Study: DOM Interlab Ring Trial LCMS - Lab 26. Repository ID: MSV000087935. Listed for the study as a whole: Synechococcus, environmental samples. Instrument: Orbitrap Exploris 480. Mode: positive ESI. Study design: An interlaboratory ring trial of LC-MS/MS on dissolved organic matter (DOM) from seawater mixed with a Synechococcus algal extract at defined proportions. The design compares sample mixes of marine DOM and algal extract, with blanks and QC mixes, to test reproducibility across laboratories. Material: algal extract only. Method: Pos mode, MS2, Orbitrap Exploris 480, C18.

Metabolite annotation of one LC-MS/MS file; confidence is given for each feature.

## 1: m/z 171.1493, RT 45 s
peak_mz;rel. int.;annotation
171.149;100;precursor
89.071;34;C3H9N2O+ loss of C6H10
112.976;24;
72.044;14;C3H6NO+ loss of C6H13N
46.065;14;C2H8N+
83.086;7;C6H11+ loss of C3H8N2O
89.960;5;
111.080;5;C7H11O+ loss of C2H8N2
111.044;5;
117.955;4;
147.945;3;
148.019;3;
147.969;3;
124.976;3;
153.092;3;
125.096;3;C8H13O+ loss of CH6N2
142.978;2;
88.952;2;
ID: C9H19N2O+; most likely C9H18N2O as [M+H]+. No structure assigned. Confidence 0.95.

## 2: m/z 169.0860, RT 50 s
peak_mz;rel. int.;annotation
109.065;100;C7H9O+ loss of C2H4O2
123.080;56;C8H11O+ loss of CH2O2
169.086;43;precursor
81.070;30;C6H9+ loss of C3H4O3
111.044;18;C6H7O2+ loss of C3H6O
85.059;8;
151.076;8;C9H11O2+ loss of H2O
141.091;7;C8H13O2+ loss of CO
127.076;6;C7H11O2+ loss of C2H2O
84.960;6;
99.081;5;C6H11O+ loss of C3H2O2
163.977;5;
43.018;4;C2H3O+
95.085;4;
95.049;3;
109.101;3;
145.967;3;
123.117;3;
ID: C9H13O3+; most likely C9H12O3 as [M+H]+. No structure assigned. Confidence 0.87.
Candidates for C9H12O3 [M+H]+, with the chance of each: 7% 3-methyl-2-(3-oxobutyl)-2H-furan-5-one, CC(=O)CCC1OC(=O)C=C1C; 7% 3,5-dimethyl-5-(2-oxopropyl)furan-2-one, CC(=O)CC1(C)C=C(C)C(=O)O1; 7% CC(=O)CCC1=C(C)COC1=O (in silico); 3% CC(=O)CC1OC(=O)C(C)=C1C (in silico); 76% none of these

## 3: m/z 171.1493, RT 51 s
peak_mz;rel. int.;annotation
171.149;100;precursor
89.071;29;C3H9N2O+ loss of C6H10
72.044;16;C3H6NO+ loss of C6H13N
140.071;13;
46.065;12;C2H8N+
154.086;9;
111.044;7;
83.086;6;C6H11+ loss of C3H8N2O
87.055;6;C3H7N2O+ loss of C6H12
111.080;4;C7H11O+ loss of C2H8N2
112.976;4;
85.059;4;
141.037;4;
93.070;4;C7H9+ loss of C2H10N2O
73.076;3;C3H9N2+ loss of C6H10O
128.107;3;C7H14NO+ loss of C2H5N
125.059;3;
100.075;3;C5H10NO+ loss of C4H9N
ID: C9H19N2O+; most likely C9H18N2O as [M+H]+. No structure assigned. Confidence 0.96.

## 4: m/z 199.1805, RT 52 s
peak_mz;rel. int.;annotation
74.096;100;C4H12N+
199.180;84;precursor
100.076;33;C5H10NO+ loss of C6H13N
168.102;6;
181.086;6;
83.086;6;C6H11+
158.003;6;
139.075;6;
93.070;5;C7H9+
123.081;5;
111.081;5;C7H11O+ loss of C4H12N2
125.003;5;
176.014;5;
117.102;4;C5H13N2O+ loss of C6H10
121.101;4;C9H13+ loss of C2H10N2O
106.992;3;
55.945;3;
118.968;3;
ID: C11H23N2O+; most likely C11H22N2O as [M+H]+. No structure assigned. Class: Organic carbonic acids and derivatives. Confidence 0.95.
Candidates for C11H22N2O [M+H]+, with the chance of each: 25% 3-cyclohexyl-1,1-diethylurea, CCN(CC)C(=O)NC1CCCCC1; 6% 3-(cyclopentylmethyl)-1,1-diethylurea, CCN(CC)C(=O)NCC1CCCC1; 69% none of these

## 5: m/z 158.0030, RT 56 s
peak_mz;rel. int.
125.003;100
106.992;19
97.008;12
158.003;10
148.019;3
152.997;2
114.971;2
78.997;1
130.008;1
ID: Unknown.

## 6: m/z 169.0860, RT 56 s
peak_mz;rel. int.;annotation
109.065;100;C7H9O+ loss of C2H4O2
123.080;44;C8H11O+ loss of CH2O2
169.086;40;precursor
81.070;24;C6H9+ loss of C3H4O3
111.044;12;C6H7O2+ loss of C3H6O
141.091;9;C8H13O2+ loss of CO
127.076;7;C7H11O2+ loss of C2H2O
43.018;5;C2H3O+
95.085;5;C7H11+ loss of C2H2O3
111.092;5;
151.075;5;C9H11O2+ loss of H2O
99.080;4;
123.117;3;
151.112;3;
48.998;3;
84.914;2;
ID: The ion is C9H13O3+. Confidence 1.00.

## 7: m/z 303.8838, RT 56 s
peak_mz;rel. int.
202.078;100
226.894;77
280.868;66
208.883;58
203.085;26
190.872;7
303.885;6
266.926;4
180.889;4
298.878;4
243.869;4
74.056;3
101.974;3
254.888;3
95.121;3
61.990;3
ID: No confident match or formula.

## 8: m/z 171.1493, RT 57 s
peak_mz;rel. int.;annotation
171.149;100;precursor
89.071;30;C3H9N2O+ loss of C6H10
72.044;14;C3H6NO+ loss of C6H13N
46.065;13;C2H8N+
83.086;6;C6H11+ loss of C3H8N2O
148.019;5;
111.080;4;C7H11O+ loss of C2H8N2
147.945;4;
111.044;3;
125.060;3;
148.977;3;
129.935;3;
125.096;2;C8H13O+ loss of CH6N2
112.976;2;
153.092;2;
107.086;2;C8H11+ loss of CH8N2O
57.070;2;C4H9+
81.070;1;C6H9+ loss of C3H10N2O
ID: C9H19N2O+; most likely C9H18N2O as [M+H]+. No structure assigned. Confidence 0.98.
Candidates for C9H18N2O [M+H]+, with the chance of each: 44% 3-Cyclohexyl-1,1-dimethylurea, CN(C)C(=O)NC1CCCCC1; 56% none of these

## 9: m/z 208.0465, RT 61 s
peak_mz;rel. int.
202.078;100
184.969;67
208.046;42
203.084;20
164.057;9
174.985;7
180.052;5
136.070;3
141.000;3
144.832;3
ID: Unknown.

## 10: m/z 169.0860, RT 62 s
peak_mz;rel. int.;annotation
109.065;100;C7H9O+ loss of C2H4O2
169.086;41;precursor
123.081;38;C8H11O+ loss of CH2O2
81.070;22;C6H9+ loss of C3H4O3
111.044;10;C6H7O2+ loss of C3H6O
95.086;7;C7H11+ loss of C2H2O3
151.076;6;C9H11O2+ loss of H2O
111.092;5;
141.091;5;C8H13O2+ loss of CO
127.076;3;
113.059;3;
43.018;3;
99.080;2;
72.931;2;
104.978;2;
ID: The ion is C9H13O3+. Confidence 1.00.

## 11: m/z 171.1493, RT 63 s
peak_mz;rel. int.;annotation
171.149;100;precursor
89.071;33;C3H9N2O+ loss of C6H10
72.044;16;C3H6NO+ loss of C6H13N
46.065;15;C2H8N+
83.085;5;C6H11+ loss of C3H8N2O
147.945;4;
148.018;3;
55.054;3;C4H7+
111.080;3;C7H11O+ loss of C2H8N2
88.953;2;
125.096;2;C8H13O+ loss of CH6N2
153.091;2;
125.060;2;
142.978;2;
73.028;2;
135.044;2;
111.044;1;
148.977;1;
ID: C9H19N2O+; most likely C9H18N2O as [M+H]+. No structure assigned. Confidence 0.98.
Candidates for C9H18N2O [M+H]+, with the chance of each: 45% 3-Cyclohexyl-1,1-dimethylurea, CN(C)C(=O)NC1CCCCC1; 55% none of these

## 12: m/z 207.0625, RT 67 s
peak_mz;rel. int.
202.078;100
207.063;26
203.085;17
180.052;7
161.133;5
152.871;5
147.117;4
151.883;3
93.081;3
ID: No confident match or formula.

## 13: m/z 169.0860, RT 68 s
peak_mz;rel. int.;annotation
109.065;100;C7H9O+ loss of C2H4O2
169.086;42;precursor
123.081;36;C8H11O+ loss of CH2O2
81.070;24;C6H9+ loss of C3H4O3
111.044;14;C6H7O2+ loss of C3H6O
141.091;7;C8H13O2+ loss of CO
151.076;7;C9H11O2+ loss of H2O
127.075;7;C7H11O2+ loss of C2H2O
43.018;5;C2H3O+
111.092;5;
95.085;3;
99.080;3;
69.070;3;
123.117;3;
127.972;3;
104.853;2;
40.954;2;
55.992;2;
ID: C9H13O3+; most likely C9H12O3 as [M+H]+. No structure assigned. Confidence 0.83.
Candidates for C9H12O3 [M+H]+, with the chance of each: 14% 3-methyl-2-(3-oxobutyl)-2H-furan-5-one, CC(=O)CCC1OC(=O)C=C1C; 14% 3,5-dimethyl-5-(2-oxopropyl)furan-2-one, CC(=O)CC1(C)C=C(C)C(=O)O1; 5% CC(=O)CCC1=C(C)COC1=O (in silico); 67% none of these

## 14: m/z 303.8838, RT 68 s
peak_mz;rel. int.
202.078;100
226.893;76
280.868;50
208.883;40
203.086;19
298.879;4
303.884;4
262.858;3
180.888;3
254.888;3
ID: No confident match or formula.

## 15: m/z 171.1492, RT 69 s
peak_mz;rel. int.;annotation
171.149;100;precursor
89.071;36;C3H9N2O+ loss of C6H10
72.044;17;C3H6NO+ loss of C6H13N
46.065;15;C2H8N+
83.085;6;C6H11+ loss of C3H8N2O
148.019;5;
111.080;5;C7H11O+ loss of C2H8N2
111.044;5;
153.091;3;
135.044;2;
147.945;2;
148.977;2;
73.028;2;
153.128;2;
142.978;2;
81.070;2;C6H9+ loss of C3H10N2O
97.972;2;
150.162;1;
ID: C9H19N2O+; most likely C9H18N2O as [M+H]+. No structure assigned. Confidence 0.97.
Candidates for C9H18N2O [M+H]+, with the chance of each: 44% 3-Cyclohexyl-1,1-dimethylurea, CN(C)C(=O)NC1CCCCC1; 56% none of these

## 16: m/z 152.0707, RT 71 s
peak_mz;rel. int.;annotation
152.071;100;precursor
124.076;32;C7H10NO+ loss of CO
134.096;11;
129.020;10;
106.065;7;C7H8N+ loss of CH2O2
128.019;4;
147.031;3;
107.960;3;
134.060;2;C8H8NO+ loss of H2O
54.031;2;
ID: The ion is C8H10NO2+. Another ion of the same compound would help confirm this. Confidence 0.92.

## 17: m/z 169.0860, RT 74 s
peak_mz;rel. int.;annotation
109.065;100;C7H9O+ loss of C2H4O2
123.080;42;C8H11O+ loss of CH2O2
169.086;41;precursor
81.070;23;C6H9+ loss of C3H4O3
111.044;15;C6H7O2+ loss of C3H6O
127.076;8;C7H11O2+ loss of C2H2O
95.085;7;C7H11+ loss of C2H2O3
141.091;6;C8H13O2+ loss of CO
43.018;6;C2H3O+
151.075;6;C9H11O2+ loss of H2O
123.117;6;
111.092;5;
79.054;4;
99.080;3;
47.901;3;
77.039;3;
105.920;2;
166.799;2;
ID: C9H13O3+; most likely C9H12O3 as [M+H]+. No structure assigned. Confidence 0.83.
Candidates for C9H12O3 [M+H]+, with the chance of each: 14% 3-methyl-2-(3-oxobutyl)-2H-furan-5-one, CC(=O)CCC1OC(=O)C=C1C; 14% 3,5-dimethyl-5-(2-oxopropyl)furan-2-one, CC(=O)CC1(C)C=C(C)C(=O)O1; 5% CC(=O)CCC1=C(C)COC1=O (in silico); 67% none of these

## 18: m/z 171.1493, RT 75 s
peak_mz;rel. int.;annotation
171.149;100;precursor
89.071;33;C3H9N2O+ loss of C6H10
72.044;14;C3H6NO+ loss of C6H13N
46.065;10;C2H8N+
111.080;6;C7H11O+ loss of C2H8N2
83.085;6;C6H11+ loss of C3H8N2O
111.044;5;
148.019;5;
147.945;4;
125.096;4;C8H13O+ loss of CH6N2
153.091;4;
148.977;3;
109.064;2;
93.070;2;C7H9+ loss of C2H10N2O
107.085;2;C8H11+ loss of CH8N2O
55.054;2;C4H7+
120.023;2;
71.060;1;C3H7N2+
ID: C9H19N2O+; most likely C9H18N2O as [M+H]+. No structure assigned. Confidence 0.99.
Candidates for C9H18N2O [M+H]+, with the chance of each: 45% 3-Cyclohexyl-1,1-dimethylurea, CN(C)C(=O)NC1CCCCC1; 55% none of these

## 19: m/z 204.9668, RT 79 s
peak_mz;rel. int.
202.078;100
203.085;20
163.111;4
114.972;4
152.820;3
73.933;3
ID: No annotation.

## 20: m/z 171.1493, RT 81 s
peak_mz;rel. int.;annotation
171.149;100;precursor
89.071;32;C3H9N2O+ loss of C6H10
72.044;15;C3H6NO+ loss of C6H13N
46.065;12;C2H8N+
83.086;7;C6H11+ loss of C3H8N2O
111.044;5;
147.945;4;
148.019;4;
111.080;4;C7H11O+ loss of C2H8N2
148.977;3;
125.096;3;C8H13O+ loss of CH6N2
153.091;3;
125.060;2;
153.055;2;
88.953;2;
130.008;2;
142.978;2;
93.070;2;C7H9+ loss of C2H10N2O
ID: C9H19N2O+; most likely C9H18N2O as [M+H]+. No structure assigned. Confidence 0.99.
Candidates for C9H18N2O [M+H]+, with the chance of each: 45% 3-Cyclohexyl-1,1-dimethylurea, CN(C)C(=O)NC1CCCCC1; 55% none of these
